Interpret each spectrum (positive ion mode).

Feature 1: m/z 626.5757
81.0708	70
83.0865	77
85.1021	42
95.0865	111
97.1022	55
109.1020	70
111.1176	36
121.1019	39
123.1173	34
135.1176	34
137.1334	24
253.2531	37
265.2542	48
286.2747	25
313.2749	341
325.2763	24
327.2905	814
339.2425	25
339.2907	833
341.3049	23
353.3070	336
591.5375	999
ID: Main product ions: 591.5375 C38H71O4+, 353.3070 C22H41O3+. DG 35:1, C38H72O5, [M+NH4]+; diacylglycerol by its class-specific fragments. Retention time: 13.0 min. Collision energy 25.

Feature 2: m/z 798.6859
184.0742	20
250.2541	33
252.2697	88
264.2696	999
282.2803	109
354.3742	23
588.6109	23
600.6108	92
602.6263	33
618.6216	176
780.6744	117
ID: Lipid: HexCer 18:1;O2/23:0 (C47H91NO8, [M+H]+). Double-bond positions are not determined. Retention time: 13.4 min. Collision energy 25.

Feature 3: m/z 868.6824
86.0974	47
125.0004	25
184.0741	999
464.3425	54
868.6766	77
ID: Main product ions: 464.3425 C27H46NO5+, 184.0741 C5H15NO4P+, 86.0974 C5H12N+. Level 3: PC 42:3 | C50H94NO8P | [M+H]+. Only the total of carbons and double bonds is known. Retention time: 13.0 min. Collision energy 25.

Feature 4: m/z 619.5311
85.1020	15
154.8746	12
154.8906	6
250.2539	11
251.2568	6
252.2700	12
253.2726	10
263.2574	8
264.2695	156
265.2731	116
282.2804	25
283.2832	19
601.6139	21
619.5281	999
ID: No annotation. Retention time: 13.4 min. Collision energy 25.

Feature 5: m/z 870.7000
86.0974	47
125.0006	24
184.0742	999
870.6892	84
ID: C50H97NO8P+; most likely C50H96NO8P as [M+H]+. No structure assigned. Estimated probability 0.98. Retention time: 13.4 min. Collision energy 25.

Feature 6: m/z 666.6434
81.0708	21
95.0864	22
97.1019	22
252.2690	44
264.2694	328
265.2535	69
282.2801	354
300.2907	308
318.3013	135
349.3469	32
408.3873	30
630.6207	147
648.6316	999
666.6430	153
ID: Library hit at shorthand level: Cer 42:1;O3 | C42H83NO4 | [M+H]+. Only the total of carbons and double bonds is known. Retention time: 13.2 min. Collision energy 25.

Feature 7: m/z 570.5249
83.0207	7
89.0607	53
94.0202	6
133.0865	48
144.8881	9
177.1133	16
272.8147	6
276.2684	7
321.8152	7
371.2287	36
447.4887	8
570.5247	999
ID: The ion is C36H69NNaO2+. This ion alone may not settle the call. Estimated probability 0.98. Retention time: 13.4 min. Collision energy 25.

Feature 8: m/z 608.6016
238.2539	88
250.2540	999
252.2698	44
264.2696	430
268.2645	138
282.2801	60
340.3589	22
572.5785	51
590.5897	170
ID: ceramide; Cer 39:1;O2; C39H77NO3; [M+H]+. Retention time: 13.3 min. Collision energy 25.

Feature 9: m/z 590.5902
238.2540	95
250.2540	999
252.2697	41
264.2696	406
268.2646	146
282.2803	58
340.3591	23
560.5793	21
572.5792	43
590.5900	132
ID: The ion is C39H76NO2+. Class: Sphingolipids. Estimated probability 0.99. Retention time: 13.3 min. Collision energy 25.

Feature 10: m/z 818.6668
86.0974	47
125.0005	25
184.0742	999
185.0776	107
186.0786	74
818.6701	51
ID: Lipid: PC 38:0 (C46H92NO8P, [M+H]+). Retention time: 13.4 min. Collision energy 25.

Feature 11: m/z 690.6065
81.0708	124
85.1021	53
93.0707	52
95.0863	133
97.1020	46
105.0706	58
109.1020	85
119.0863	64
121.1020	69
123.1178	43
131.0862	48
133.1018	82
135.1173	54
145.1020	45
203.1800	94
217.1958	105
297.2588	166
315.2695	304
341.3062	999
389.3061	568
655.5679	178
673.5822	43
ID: Level 3: DG 18:0_22:4 | C43H76O5 | [M+NH4]+. Double-bond positions are not determined. Retention time: 13.2 min. Collision energy 25.

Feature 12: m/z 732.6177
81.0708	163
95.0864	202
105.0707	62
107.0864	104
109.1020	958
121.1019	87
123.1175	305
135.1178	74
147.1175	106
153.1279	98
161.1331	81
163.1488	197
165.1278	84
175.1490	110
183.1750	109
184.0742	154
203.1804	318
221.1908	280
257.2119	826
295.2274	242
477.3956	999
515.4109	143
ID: Main product ions: 203.1804 C15H23+, 123.1175 C9H15+, 109.1020 C8H13+, 95.0864 C7H11+. Lipid: TG 42:4 (C45H78O6, [M+NH4]+). Sum composition; the individual chains are not resolved. Retention time: 13.0 min. Collision energy 25.

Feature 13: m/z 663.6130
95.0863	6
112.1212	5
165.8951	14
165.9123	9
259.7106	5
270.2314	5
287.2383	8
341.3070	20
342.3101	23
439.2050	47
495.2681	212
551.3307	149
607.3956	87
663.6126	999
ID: No confident match or formula. Retention time: 13.3 min. Collision energy 25.

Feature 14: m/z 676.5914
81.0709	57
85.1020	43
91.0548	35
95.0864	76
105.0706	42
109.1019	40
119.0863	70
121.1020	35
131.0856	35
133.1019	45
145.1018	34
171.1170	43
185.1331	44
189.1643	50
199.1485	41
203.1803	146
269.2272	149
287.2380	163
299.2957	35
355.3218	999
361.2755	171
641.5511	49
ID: Fragments are those of a diacylglycerol. Mass fits DG 19:0_20:4, C42H74O5, as [M+NH4]+. Chain lengths come from the fragments; sn-positions and double-bond positions are open. Retention time: 13.0 min. Collision energy 25.

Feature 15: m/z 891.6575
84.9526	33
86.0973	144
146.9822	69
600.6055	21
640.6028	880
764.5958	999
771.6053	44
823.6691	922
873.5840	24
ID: Unknown. Retention time: 13.1 min. Collision energy 25.

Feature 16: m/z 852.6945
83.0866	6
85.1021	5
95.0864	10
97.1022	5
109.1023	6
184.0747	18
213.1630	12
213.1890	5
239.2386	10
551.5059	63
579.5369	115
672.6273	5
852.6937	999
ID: [M+Na]+ of HexCer 42:0;O3, C48H95NO9. This ion alone may not settle the call. Estimated probability 0.92. Retention time: 13.4 min. Collision energy 25.

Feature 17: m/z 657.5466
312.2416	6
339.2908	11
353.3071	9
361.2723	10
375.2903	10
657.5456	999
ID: Tentative composition C40H74NaO5+. Retention time: 13.1 min. Collision energy 25.

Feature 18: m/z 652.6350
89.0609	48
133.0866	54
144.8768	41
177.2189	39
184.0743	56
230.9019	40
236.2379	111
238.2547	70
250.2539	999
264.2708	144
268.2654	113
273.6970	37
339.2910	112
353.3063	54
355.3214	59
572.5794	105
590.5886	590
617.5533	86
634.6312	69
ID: Not annotated. Retention time: 13.4 min. Collision energy 25.

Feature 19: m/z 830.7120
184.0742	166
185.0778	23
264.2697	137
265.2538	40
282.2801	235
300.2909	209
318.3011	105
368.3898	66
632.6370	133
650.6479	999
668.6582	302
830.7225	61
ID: C48H96NO9+; most likely C48H95NO9 as [M+H]+. No structure assigned. Class: Fatty Acyls. Estimated probability 0.98. Retention time: 13.4 min. Collision energy 25.

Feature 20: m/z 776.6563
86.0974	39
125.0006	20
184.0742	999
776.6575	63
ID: C44H91NO7P+; most likely C44H90NO7P as [M+H]+. No structure assigned. Class: Glycerophospholipids. Estimated probability 0.99. Retention time: 13.1 min. Collision energy 25.

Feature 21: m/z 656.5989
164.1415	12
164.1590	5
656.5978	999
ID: [M+Na]+ of Cer 41:2;O2, C41H79NO3. This ion alone may not settle the call. Estimated probability 0.92. Retention time: 13.3 min. Collision energy 25.

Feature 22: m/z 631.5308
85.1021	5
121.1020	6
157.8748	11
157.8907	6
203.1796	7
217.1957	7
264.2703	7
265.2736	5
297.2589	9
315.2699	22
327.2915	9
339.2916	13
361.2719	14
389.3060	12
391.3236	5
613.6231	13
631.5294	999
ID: Tentative composition C38H72NaO5+. Retention time: 13.1 min. Collision energy 25.

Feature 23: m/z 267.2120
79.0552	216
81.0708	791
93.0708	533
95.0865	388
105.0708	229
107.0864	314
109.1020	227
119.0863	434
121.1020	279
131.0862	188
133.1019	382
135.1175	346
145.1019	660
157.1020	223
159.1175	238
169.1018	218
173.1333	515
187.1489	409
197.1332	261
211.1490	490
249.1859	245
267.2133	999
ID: Peaks explained: 211.1490 C16H19+, 173.1333 C13H17+, 145.1019 C11H13+, 119.0863 C9H11+, 93.0708 C7H9+, 81.0708 C6H9+. The ion is C20H27+. Estimated probability 1.00. Retention time: 13.3 min. Collision energy 25.

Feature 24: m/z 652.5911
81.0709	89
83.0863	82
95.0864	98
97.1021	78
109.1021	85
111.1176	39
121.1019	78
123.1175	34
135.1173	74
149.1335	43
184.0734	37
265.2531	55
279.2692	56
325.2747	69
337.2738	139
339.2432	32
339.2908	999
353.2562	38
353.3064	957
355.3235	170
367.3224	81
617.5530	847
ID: Fragments are those of a diacylglycerol. Mass fits DG 18:1_19:1, C40H74O5, as [M+NH4]+. Retention time: 13.0 min. Collision energy 25.

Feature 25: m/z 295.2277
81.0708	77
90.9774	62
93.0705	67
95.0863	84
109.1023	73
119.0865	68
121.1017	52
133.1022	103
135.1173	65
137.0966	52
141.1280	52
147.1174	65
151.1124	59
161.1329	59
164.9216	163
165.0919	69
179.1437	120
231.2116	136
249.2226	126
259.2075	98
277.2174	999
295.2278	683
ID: The ion is C18H31O3+. Estimated probability 1.00. Retention time: 13.2 min. Collision energy 25.

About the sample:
Instrument: Thermo Q Exactive Plus Orbitrap
Method: positive mode, reversed phase C18
Run type: pooled QC
Sample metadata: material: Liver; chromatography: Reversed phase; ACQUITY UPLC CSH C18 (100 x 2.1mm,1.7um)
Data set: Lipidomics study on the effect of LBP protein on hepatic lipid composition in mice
